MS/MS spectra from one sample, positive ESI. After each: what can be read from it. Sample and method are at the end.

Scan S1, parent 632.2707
> 110.037 10.8 C6H6O2+•
> 111.045 28.4 C6H7O2+
> 121.029 15.8 C7H5O2+
> 121.065 12.4 C8H9O+
> 125.060 23.0 C7H9O2+
> 149.060 21.6 C9H9O2+
> 153.055 100.0 C8H9O3+
> 177.055 13.6 C10H9O3+
> 209.081 57.0 C11H13O4+
> 247.097 10.8 C14H15O4+
> 253.086 11.3 C16H13O3+
> 307.097 19.3 C19H15O4+
> 325.108 45.9 C19H17O5+
> 326.112 11.7
> 339.123 37.1 C20H19O5+
> 357.134 44.9 C20H21O6+
> 369.134 16.1 C21H21O6+
> 387.145 17.2 C21H23O7+
Call: Ion C32H42NO12+, likely [M+NH4]+ of C32H38O12; structure open. Estimated probability 0.99. It comes off at 12.9 min.
Chance of each structure for C32H38O12 [M+NH4]+: buddlenol C, COc1cc(C(O)C(CO)Oc2c(OC)cc(C3OCC4C(c5cc(OC)c(O)c(OC)c5)OCC34)cc2OC)ccc1O: 0.10; not listed: 0.90

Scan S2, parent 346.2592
> 67.055 25.5 C5H7+
> 69.071 25.0 C5H9+
> 79.055 19.4 C6H7+
> 81.071 35.8 C6H9+
> 83.086 26.9 C6H11+
> 93.071 33.1 C7H9+
> 95.086 26.7 C7H11+
> 107.086 28.2 C8H11+
> 109.065 15.3 C7H9O+
> 109.102 15.3 C8H13+
> 121.102 29.4 C9H13+
> 125.097 40.1 C8H13O+
> 139.112 18.7 C9H15O+
> 203.128 16.4 C10H19O4+
> 275.201 60.8 C18H27O2+ (loss of H9NO3)
> 293.212 100.0 C18H29O3+ (loss of 2 H2O + NH3)
> 311.222 58.5 C18H31O4+ (loss of H2O + NH3)
> 329.233 16.6 C18H33O5+ (loss of NH3)
Call: Ion formula C18H36NO5+; adduct and structure open. Likely class: Fatty Acyls. Estimated probability 1.00. It comes off at 12.9 min.

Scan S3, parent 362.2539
> 60.045 43.9 C2H6NO+
> 67.055 35.9 C5H7+
> 69.034 51.9 C4H5O+
> 74.061 28.1 C3H8NO+
> 81.071 49.8 C6H9+
> 93.070 30.4 C7H9+
> 95.086 29.5 C7H11+
> 99.081 33.9 C6H11O+
> 105.070 27.1 C8H9+
> 106.050 94.0 C3H8NO3+
> 107.050 100.0 C7H7O+
> 120.066 41.2 C4H10NO3+
> 123.081 26.7 C8H11O+
> 239.082 26.2
> 291.196 78.4 C18H27O3+ (loss of H9NO3)
> 309.206 28.4
> 326.234 49.6 C18H32NO4+ (loss of 2 H2O)
> 327.217 35.1 C18H31O5+ (loss of H2O + NH3)
Call: Best ion formula, uncertain: C18H36NO6+. Estimated probability 0.84. It comes off at 12.9 min.

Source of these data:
Organism or sample type: Cyrtopodium glutiniferum
MS platform: Q Exactive Plus
Preparation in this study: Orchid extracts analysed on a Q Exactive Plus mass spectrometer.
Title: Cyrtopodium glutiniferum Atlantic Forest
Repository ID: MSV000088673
